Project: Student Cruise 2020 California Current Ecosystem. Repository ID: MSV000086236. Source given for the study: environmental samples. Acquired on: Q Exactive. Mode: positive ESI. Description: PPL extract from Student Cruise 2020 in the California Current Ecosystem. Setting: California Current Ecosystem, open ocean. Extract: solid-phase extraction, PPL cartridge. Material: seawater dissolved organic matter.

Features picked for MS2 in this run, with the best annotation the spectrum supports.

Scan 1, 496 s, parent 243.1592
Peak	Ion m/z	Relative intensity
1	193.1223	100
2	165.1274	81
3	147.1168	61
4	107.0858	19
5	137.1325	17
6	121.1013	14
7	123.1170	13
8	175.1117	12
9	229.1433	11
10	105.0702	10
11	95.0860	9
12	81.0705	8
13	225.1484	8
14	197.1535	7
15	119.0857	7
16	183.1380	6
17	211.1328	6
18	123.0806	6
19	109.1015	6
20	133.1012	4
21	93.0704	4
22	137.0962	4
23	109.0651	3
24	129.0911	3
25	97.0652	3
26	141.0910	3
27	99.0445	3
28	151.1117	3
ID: The ion is C13H23O4+.
Peak assignments: 229.1433 = C12H21O4+; 225.1484 = C13H21O3+; 211.1328 = C12H19O3+; 197.1535 = C12H21O2+; 193.1223 = C12H17O2+; 183.1380 = C11H19O2+; 175.1117 = C12H15O+; 165.1274 = C11H17O+; 137.1325 = C10H17+; 119.0857 = C9H11+; 109.1015 = C8H13+; 107.0858 = C8H11+; 105.0702 = C8H9+; 95.0860 = C7H11+; 81.0705 = C6H9+

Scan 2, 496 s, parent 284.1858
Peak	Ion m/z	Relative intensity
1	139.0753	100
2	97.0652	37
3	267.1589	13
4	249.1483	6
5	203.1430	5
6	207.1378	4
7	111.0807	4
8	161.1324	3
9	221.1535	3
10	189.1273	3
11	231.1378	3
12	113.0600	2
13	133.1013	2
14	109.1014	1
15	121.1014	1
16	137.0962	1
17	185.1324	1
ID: Likely formula C15H22O4 ([M+NH4]+, ion C15H26NO4+).
Peak assignments: 267.1589 = C15H23O4+; 249.1483 = C15H21O3+; 203.1430 = C14H19O+; 97.0652 = C6H9O+

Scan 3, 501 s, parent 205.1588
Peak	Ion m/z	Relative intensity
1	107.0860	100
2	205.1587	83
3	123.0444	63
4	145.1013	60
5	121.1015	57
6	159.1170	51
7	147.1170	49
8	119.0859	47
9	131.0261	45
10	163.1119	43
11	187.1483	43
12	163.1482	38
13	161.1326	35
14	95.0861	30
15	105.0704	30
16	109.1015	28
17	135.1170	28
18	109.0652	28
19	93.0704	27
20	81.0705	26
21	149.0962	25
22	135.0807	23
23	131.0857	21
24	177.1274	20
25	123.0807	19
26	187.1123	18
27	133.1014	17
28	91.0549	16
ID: The ion is C14H21O+.
Peak assignments: 205.1587 = C14H21O+ (precursor); 187.1483 = C14H19+; 177.1274 = C12H17O+; 163.1482 = C12H19+; 163.1119 = C11H15O+; 161.1326 = C12H17+; 159.1170 = C12H15+; 149.0962 = C10H13O+; 145.1013 = C11H13+; 135.0807 = C9H11O+; 131.0857 = C10H11+; 119.0859 = C9H11+; 109.1015 = C8H13+; 109.0652 = C7H9O+; 107.0860 = C8H11+; 105.0704 = C8H9+; 95.0861 = C7H11+; 93.0704 = C7H9+; 91.0549 = C7H7+; 81.0705 = C6H9+

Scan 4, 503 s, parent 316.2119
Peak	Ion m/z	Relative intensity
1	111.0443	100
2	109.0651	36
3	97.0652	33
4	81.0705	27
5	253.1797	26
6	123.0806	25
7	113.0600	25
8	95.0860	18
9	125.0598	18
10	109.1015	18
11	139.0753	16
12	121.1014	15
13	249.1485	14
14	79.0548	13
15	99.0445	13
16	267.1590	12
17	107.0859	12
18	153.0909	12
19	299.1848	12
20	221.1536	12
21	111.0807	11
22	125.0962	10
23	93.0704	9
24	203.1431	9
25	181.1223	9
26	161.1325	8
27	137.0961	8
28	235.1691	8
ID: The ion is C16H30NO5+.
Peak assignments: 267.1590 = C15H23O4+; 253.1797 = C15H25O3+; 249.1485 = C15H21O3+; 235.1691 = C15H23O2+; 221.1536 = C14H21O2+; 203.1431 = C14H19O+; 181.1223 = C11H17O2+; 161.1325 = C12H17+; 153.0909 = C9H13O2+; 125.0598 = C7H9O2+; 113.0600 = C6H9O2+; 111.0807 = C7H11O+; 111.0443 = C6H7O2+; 109.1015 = C8H13+; 109.0651 = C7H9O+; 107.0859 = C8H11+; 99.0445 = C5H7O2+; 97.0652 = C6H9O+; 95.0860 = C7H11+; 93.0704 = C7H9+; 81.0705 = C6H9+; 79.0548 = C6H7+

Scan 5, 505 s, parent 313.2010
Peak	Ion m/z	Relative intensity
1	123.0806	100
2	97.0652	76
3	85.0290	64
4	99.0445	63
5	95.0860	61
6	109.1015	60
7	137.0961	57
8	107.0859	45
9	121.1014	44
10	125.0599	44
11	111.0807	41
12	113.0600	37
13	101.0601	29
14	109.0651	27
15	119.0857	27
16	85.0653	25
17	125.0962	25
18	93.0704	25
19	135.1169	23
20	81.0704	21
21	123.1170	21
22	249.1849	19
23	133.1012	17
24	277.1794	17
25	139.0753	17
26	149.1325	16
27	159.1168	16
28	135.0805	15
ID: The ion is C17H29O5+.
Peak assignments: 249.1849 = C16H25O2+; 159.1168 = C12H15+; 149.1325 = C11H17+; 135.0805 = C9H11O+; 125.0599 = C7H9O2+; 119.0857 = C9H11+; 113.0600 = C6H9O2+; 111.0807 = C7H11O+; 109.1015 = C8H13+; 109.0651 = C7H9O+; 107.0859 = C8H11+; 101.0601 = C5H9O2+; 99.0445 = C5H7O2+; 97.0652 = C6H9O+; 95.0860 = C7H11+; 93.0704 = C7H9+; 85.0653 = C5H9O+; 85.0290 = C4H5O2+; 81.0704 = C6H9+

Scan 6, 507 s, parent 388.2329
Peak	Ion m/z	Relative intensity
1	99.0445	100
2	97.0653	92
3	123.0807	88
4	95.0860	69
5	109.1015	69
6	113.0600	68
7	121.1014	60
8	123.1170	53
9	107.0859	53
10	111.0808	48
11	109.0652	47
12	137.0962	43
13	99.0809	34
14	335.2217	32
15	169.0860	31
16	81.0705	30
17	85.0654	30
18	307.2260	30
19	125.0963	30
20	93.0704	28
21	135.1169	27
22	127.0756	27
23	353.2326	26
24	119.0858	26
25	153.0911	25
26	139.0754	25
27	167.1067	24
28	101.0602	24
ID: Ion formula probably C19H34NO7+.
Peak assignments: 169.0860 = C9H13O3+; 167.1067 = C10H15O2+; 153.0911 = C9H13O2+; 127.0756 = C7H11O2+; 119.0858 = C9H11+; 113.0600 = C6H9O2+; 111.0808 = C7H11O+; 109.1015 = C8H13+; 109.0652 = C7H9O+; 107.0859 = C8H11+; 101.0602 = C5H9O2+; 99.0809 = C6H11O+; 99.0445 = C5H7O2+; 97.0653 = C6H9O+; 95.0860 = C7H11+; 93.0704 = C7H9+; 85.0654 = C5H9O+; 81.0705 = C6H9+

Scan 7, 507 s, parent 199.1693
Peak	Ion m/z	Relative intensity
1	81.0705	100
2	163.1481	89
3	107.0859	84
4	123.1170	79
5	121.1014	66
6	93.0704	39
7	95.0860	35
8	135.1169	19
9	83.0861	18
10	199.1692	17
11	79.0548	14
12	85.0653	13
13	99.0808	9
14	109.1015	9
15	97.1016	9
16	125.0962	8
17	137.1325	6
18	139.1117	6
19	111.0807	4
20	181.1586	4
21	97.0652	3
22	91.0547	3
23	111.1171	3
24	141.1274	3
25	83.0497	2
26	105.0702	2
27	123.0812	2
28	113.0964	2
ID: The ion is C12H23O2+.
Peak assignments: 199.1692 = C12H23O2+ (precursor); 181.1586 = C12H21O+; 163.1481 = C12H19+; 139.1117 = C9H15O+; 137.1325 = C10H17+; 111.0807 = C7H11O+; 109.1015 = C8H13+; 107.0859 = C8H11+; 99.0808 = C6H11O+; 97.1016 = C7H13+; 95.0860 = C7H11+; 93.0704 = C7H9+; 85.0653 = C5H9O+; 83.0861 = C6H11+; 81.0705 = C6H9+; 79.0548 = C6H7+

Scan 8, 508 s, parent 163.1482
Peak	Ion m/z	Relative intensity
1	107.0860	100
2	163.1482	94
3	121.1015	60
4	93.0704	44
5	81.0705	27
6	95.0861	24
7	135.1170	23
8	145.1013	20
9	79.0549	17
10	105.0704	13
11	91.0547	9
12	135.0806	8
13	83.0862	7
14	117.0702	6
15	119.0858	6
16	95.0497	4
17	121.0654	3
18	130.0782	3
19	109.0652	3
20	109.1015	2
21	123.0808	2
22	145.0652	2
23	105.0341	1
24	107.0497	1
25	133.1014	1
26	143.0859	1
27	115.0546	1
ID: The ion is C12H19+. May be an in-source fragment of 7.
Peak assignments: 163.1482 = C12H19+ (precursor); 119.0858 = C9H11+; 107.0860 = C8H11+; 105.0704 = C8H9+; 95.0861 = C7H11+; 93.0704 = C7H9+; 91.0547 = C7H7+; 83.0862 = C6H11+; 81.0705 = C6H9+; 79.0549 = C6H7+

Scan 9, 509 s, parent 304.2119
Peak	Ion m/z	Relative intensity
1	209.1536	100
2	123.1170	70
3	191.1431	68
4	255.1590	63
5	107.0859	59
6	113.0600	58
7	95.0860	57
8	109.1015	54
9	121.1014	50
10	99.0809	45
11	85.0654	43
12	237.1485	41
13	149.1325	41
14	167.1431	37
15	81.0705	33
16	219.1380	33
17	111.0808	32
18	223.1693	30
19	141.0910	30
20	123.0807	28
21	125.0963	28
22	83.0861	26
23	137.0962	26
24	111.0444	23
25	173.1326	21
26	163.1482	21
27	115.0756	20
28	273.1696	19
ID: The ion is C15H30NO5+.
Peak assignments: 273.1696 = C14H25O5+; 255.1590 = C14H23O4+; 237.1485 = C14H21O3+; 223.1693 = C14H23O2+; 219.1380 = C14H19O2+; 209.1536 = C13H21O2+; 191.1431 = C13H19O+; 173.1326 = C13H17+; 167.1431 = C11H19O+; 163.1482 = C12H19+; 149.1325 = C11H17+; 141.0910 = C8H13O2+; 115.0756 = C6H11O2+; 113.0600 = C6H9O2+; 111.0808 = C7H11O+; 111.0444 = C6H7O2+; 109.1015 = C8H13+; 107.0859 = C8H11+; 99.0809 = C6H11O+; 95.0860 = C7H11+; 85.0654 = C5H9O+; 83.0861 = C6H11+; 81.0705 = C6H9+

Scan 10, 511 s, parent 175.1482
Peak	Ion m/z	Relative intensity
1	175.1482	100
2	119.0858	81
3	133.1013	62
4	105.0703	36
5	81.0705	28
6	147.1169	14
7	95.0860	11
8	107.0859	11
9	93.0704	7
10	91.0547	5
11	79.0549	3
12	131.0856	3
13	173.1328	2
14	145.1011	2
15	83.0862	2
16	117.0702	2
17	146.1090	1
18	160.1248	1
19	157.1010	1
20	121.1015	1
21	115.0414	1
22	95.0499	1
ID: The ion is C13H19+.
Peak assignments: 175.1482 = C13H19+ (precursor); 119.0858 = C9H11+; 107.0859 = C8H11+; 105.0703 = C8H9+; 95.0860 = C7H11+; 93.0704 = C7H9+; 91.0547 = C7H7+; 81.0705 = C6H9+

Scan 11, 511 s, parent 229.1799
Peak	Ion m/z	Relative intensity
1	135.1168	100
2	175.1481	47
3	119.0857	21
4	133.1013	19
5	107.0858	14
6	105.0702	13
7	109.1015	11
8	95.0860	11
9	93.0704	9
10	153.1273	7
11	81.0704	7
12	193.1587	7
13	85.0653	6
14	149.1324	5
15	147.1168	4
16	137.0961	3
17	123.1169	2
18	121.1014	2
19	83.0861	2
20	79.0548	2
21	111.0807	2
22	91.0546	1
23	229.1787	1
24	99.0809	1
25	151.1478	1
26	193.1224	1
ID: Likely formula C13H24O3 ([M+H]+, ion C13H25O3+).
Peak assignments: 229.1787 = C13H25O3+ (precursor); 193.1587 = C13H21O+; 175.1481 = C13H19+; 153.1273 = C10H17O+; 149.1324 = C11H17+; 119.0857 = C9H11+; 109.1015 = C8H13+; 107.0858 = C8H11+; 105.0702 = C8H9+; 95.0860 = C7H11+; 93.0704 = C7H9+; 85.0653 = C5H9O+; 81.0704 = C6H9+

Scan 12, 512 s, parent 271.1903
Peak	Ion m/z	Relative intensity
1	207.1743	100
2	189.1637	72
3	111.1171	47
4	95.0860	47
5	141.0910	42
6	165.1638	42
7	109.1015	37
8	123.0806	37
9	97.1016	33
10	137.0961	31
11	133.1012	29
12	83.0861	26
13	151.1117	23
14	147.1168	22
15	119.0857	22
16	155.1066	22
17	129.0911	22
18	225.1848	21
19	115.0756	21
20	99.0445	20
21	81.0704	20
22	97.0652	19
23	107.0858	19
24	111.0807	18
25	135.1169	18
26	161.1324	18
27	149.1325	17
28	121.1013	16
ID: The ion is C15H27O4+.
Peak assignments: 225.1848 = C14H25O2+; 207.1743 = C14H23O+; 189.1637 = C14H21+; 165.1638 = C12H21+; 161.1324 = C12H17+; 155.1066 = C9H15O2+; 151.1117 = C10H15O+; 149.1325 = C11H17+; 141.0910 = C8H13O2+; 129.0911 = C7H13O2+; 119.0857 = C9H11+; 115.0756 = C6H11O2+; 111.1171 = C8H15+; 111.0807 = C7H11O+; 109.1015 = C8H13+; 107.0858 = C8H11+; 99.0445 = C5H7O2+; 97.1016 = C7H13+; 97.0652 = C6H9O+; 95.0860 = C7H11+; 83.0861 = C6H11+; 81.0704 = C6H9+

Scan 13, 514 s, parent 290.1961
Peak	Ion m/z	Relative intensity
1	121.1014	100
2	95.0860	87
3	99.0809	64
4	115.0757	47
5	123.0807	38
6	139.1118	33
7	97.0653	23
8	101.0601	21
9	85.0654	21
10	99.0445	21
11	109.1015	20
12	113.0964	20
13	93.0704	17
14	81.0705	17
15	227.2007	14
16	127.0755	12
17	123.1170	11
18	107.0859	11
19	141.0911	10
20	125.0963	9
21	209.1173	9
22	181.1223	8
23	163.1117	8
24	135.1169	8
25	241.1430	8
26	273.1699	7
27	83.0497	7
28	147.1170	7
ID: The ion is C14H28NO5+.
Peak assignments: 273.1699 = C14H25O5+; 209.1173 = C12H17O3+; 181.1223 = C11H17O2+; 163.1117 = C11H15O+; 141.0911 = C8H13O2+; 139.1118 = C9H15O+; 127.0755 = C7H11O2+; 115.0757 = C6H11O2+; 113.0964 = C7H13O+; 109.1015 = C8H13+; 107.0859 = C8H11+; 101.0601 = C5H9O2+; 99.0809 = C6H11O+; 99.0445 = C5H7O2+; 97.0653 = C6H9O+; 95.0860 = C7H11+; 93.0704 = C7H9+; 85.0654 = C5H9O+; 83.0497 = C5H7O+; 81.0705 = C6H9+

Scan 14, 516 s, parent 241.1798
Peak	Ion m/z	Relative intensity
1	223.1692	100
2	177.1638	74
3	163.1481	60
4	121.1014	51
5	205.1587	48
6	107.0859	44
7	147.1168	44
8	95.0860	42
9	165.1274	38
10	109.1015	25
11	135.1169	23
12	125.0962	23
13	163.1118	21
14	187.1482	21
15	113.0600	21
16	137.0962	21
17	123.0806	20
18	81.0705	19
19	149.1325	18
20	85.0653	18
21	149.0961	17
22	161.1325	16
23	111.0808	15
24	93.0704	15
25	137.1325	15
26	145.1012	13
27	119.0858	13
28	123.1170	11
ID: Likely formula C14H24O3 ([M+H]+, ion C14H25O3+).
Peak assignments: 223.1692 = C14H23O2+; 205.1587 = C14H21O+; 187.1482 = C14H19+; 177.1638 = C13H21+; 165.1274 = C11H17O+; 163.1481 = C12H19+; 163.1118 = C11H15O+; 161.1325 = C12H17+; 149.1325 = C11H17+; 145.1012 = C11H13+; 137.1325 = C10H17+; 119.0858 = C9H11+; 113.0600 = C6H9O2+; 111.0808 = C7H11O+; 109.1015 = C8H13+; 107.0859 = C8H11+; 95.0860 = C7H11+; 93.0704 = C7H9+; 85.0653 = C5H9O+; 81.0705 = C6H9+

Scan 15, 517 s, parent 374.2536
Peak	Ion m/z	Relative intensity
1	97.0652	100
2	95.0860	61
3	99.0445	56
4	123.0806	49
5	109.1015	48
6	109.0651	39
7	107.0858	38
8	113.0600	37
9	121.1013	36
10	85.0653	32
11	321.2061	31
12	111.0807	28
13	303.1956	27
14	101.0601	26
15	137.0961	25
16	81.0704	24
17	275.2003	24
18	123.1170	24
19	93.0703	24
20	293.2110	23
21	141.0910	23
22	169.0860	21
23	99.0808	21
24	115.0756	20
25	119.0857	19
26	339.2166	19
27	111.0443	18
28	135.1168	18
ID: Likely formula C19H32O6 ([M+NH4]+, ion C19H36NO6+).
Peak assignments: 339.2166 = C19H31O5+; 321.2061 = C19H29O4+; 303.1956 = C19H27O3+; 293.2110 = C18H29O3+; 275.2003 = C18H27O2+; 169.0860 = C9H13O3+; 141.0910 = C8H13O2+; 119.0857 = C9H11+; 115.0756 = C6H11O2+; 113.0600 = C6H9O2+; 111.0807 = C7H11O+; 111.0443 = C6H7O2+; 109.1015 = C8H13+; 109.0651 = C7H9O+; 107.0858 = C8H11+; 101.0601 = C5H9O2+; 99.0808 = C6H11O+; 99.0445 = C5H7O2+; 97.0652 = C6H9O+; 95.0860 = C7H11+; 93.0703 = C7H9+; 85.0653 = C5H9O+; 81.0704 = C6H9+

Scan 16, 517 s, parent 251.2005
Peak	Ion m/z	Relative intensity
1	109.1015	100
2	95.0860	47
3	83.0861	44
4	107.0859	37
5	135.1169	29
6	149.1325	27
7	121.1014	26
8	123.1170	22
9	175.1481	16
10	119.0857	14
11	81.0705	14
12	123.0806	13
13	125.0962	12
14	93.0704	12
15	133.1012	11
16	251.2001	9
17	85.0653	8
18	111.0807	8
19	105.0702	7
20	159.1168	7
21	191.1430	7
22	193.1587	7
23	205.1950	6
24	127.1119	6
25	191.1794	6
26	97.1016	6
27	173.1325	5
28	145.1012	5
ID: The ion is C16H27O2+.
Peak assignments: 251.2001 = C16H27O2+ (precursor); 205.1950 = C15H25+; 193.1587 = C13H21O+; 191.1794 = C14H23+; 191.1430 = C13H19O+; 175.1481 = C13H19+; 173.1325 = C13H17+; 149.1325 = C11H17+; 127.1119 = C8H15O+; 119.0857 = C9H11+; 111.0807 = C7H11O+; 109.1015 = C8H13+; 107.0859 = C8H11+; 105.0702 = C8H9+; 97.1016 = C7H13+; 95.0860 = C7H11+; 93.0704 = C7H9+; 85.0653 = C5H9O+; 83.0861 = C6H11+; 81.0705 = C6H9+

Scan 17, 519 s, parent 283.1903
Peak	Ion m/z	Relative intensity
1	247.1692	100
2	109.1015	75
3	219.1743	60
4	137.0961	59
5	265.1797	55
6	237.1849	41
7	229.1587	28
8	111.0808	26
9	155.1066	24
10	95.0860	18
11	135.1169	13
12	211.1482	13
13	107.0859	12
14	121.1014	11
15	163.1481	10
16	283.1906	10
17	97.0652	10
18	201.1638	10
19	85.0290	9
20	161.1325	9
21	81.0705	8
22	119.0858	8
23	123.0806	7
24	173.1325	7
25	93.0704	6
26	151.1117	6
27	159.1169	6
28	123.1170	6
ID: The ion is C16H27O4+.
Peak assignments: 283.1906 = C16H27O4+ (precursor); 265.1797 = C16H25O3+; 247.1692 = C16H23O2+; 237.1849 = C15H25O2+; 229.1587 = C16H21O+; 219.1743 = C15H23O+; 211.1482 = C16H19+; 201.1638 = C15H21+; 173.1325 = C13H17+; 163.1481 = C12H19+; 161.1325 = C12H17+; 155.1066 = C9H15O2+; 151.1117 = C10H15O+; 119.0858 = C9H11+; 111.0808 = C7H11O+; 109.1015 = C8H13+; 107.0859 = C8H11+; 97.0652 = C6H9O+; 95.0860 = C7H11+; 93.0704 = C7H9+; 85.0290 = C4H5O2+; 81.0705 = C6H9+

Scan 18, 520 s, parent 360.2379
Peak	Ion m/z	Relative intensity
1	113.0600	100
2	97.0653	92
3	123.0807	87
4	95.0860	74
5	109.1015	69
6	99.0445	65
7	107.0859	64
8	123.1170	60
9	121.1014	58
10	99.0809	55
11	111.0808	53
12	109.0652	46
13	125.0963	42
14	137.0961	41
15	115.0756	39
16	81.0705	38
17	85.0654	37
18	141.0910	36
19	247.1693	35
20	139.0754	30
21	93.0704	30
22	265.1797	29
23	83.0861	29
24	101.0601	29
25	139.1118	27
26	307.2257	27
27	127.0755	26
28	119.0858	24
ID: The ion is C18H34NO6+.
Peak assignments: 265.1797 = C16H25O3+; 247.1693 = C16H23O2+; 141.0910 = C8H13O2+; 139.1118 = C9H15O+; 127.0755 = C7H11O2+; 119.0858 = C9H11+; 115.0756 = C6H11O2+; 113.0600 = C6H9O2+; 111.0808 = C7H11O+; 109.1015 = C8H13+; 109.0652 = C7H9O+; 107.0859 = C8H11+; 101.0601 = C5H9O2+; 99.0809 = C6H11O+; 99.0445 = C5H7O2+; 97.0653 = C6H9O+; 95.0860 = C7H11+; 93.0704 = C7H9+; 85.0654 = C5H9O+; 83.0861 = C6H11+; 81.0705 = C6H9+

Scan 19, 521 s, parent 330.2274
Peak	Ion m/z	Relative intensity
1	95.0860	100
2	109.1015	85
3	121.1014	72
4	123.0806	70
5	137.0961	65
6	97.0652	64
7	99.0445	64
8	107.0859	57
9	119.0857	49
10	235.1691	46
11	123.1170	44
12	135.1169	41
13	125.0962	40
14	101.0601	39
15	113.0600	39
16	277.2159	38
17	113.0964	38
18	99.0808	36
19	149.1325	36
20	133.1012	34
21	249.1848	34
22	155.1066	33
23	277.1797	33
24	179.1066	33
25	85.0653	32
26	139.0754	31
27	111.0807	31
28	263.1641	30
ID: The ion is C17H32NO5+.
Peak assignments: 277.1797 = C17H25O3+; 263.1641 = C16H23O3+; 249.1848 = C16H25O2+; 235.1691 = C15H23O2+; 179.1066 = C11H15O2+; 155.1066 = C9H15O2+; 149.1325 = C11H17+; 119.0857 = C9H11+; 113.0964 = C7H13O+; 113.0600 = C6H9O2+; 111.0807 = C7H11O+; 109.1015 = C8H13+; 107.0859 = C8H11+; 101.0601 = C5H9O2+; 99.0808 = C6H11O+; 99.0445 = C5H7O2+; 97.0652 = C6H9O+; 95.0860 = C7H11+; 85.0653 = C5H9O+

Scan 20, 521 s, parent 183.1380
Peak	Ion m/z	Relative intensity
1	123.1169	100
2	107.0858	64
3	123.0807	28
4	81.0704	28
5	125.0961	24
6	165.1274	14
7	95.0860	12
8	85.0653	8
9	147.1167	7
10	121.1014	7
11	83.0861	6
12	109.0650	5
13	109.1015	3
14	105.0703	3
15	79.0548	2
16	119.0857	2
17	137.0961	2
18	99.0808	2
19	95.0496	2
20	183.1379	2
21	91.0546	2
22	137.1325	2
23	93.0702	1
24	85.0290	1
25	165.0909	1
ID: The ion is C11H19O2+.
Peak assignments: 183.1379 = C11H19O2+ (precursor); 165.1274 = C11H17O+; 109.0650 = C7H9O+; 107.0858 = C8H11+; 95.0860 = C7H11+; 85.0653 = C5H9O+; 83.0861 = C6H11+; 81.0704 = C6H9+

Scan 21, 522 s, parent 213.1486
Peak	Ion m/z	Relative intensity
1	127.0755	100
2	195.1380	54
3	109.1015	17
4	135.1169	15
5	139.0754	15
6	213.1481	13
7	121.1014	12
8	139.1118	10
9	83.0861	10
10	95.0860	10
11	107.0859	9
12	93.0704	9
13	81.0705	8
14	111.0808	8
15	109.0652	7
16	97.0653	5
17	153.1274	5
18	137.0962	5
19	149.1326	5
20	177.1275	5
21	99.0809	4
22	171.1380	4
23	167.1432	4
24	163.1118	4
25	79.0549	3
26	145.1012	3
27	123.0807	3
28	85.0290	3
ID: Likely formula C12H20O3 ([M+H]+, ion C12H21O3+).
Peak assignments: 213.1481 = C12H21O3+ (precursor); 195.1380 = C12H19O2+; 177.1275 = C12H17O+; 153.1274 = C10H17O+; 149.1326 = C11H17+; 139.1118 = C9H15O+; 127.0755 = C7H11O2+; 111.0808 = C7H11O+; 109.1015 = C8H13+; 109.0652 = C7H9O+; 107.0859 = C8H11+; 99.0809 = C6H11O+; 97.0653 = C6H9O+; 95.0860 = C7H11+; 93.0704 = C7H9+; 83.0861 = C6H11+; 81.0705 = C6H9+

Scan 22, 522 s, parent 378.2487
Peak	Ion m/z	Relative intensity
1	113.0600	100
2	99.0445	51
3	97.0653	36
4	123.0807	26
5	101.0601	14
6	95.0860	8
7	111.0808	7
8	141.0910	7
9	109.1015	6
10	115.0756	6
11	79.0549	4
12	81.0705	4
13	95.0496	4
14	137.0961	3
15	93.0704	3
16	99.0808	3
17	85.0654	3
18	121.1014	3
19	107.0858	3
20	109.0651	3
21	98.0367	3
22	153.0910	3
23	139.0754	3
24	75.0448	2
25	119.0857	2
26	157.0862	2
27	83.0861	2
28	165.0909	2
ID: The ion is C18H36NO7+. This ion alone may not settle the call.
Peak assignments: 141.0910 = C8H13O2+; 115.0756 = C6H11O2+; 113.0600 = C6H9O2+; 111.0808 = C7H11O+; 109.1015 = C8H13+; 101.0601 = C5H9O2+; 99.0445 = C5H7O2+; 97.0653 = C6H9O+; 95.0860 = C7H11+; 79.0549 = C6H7+
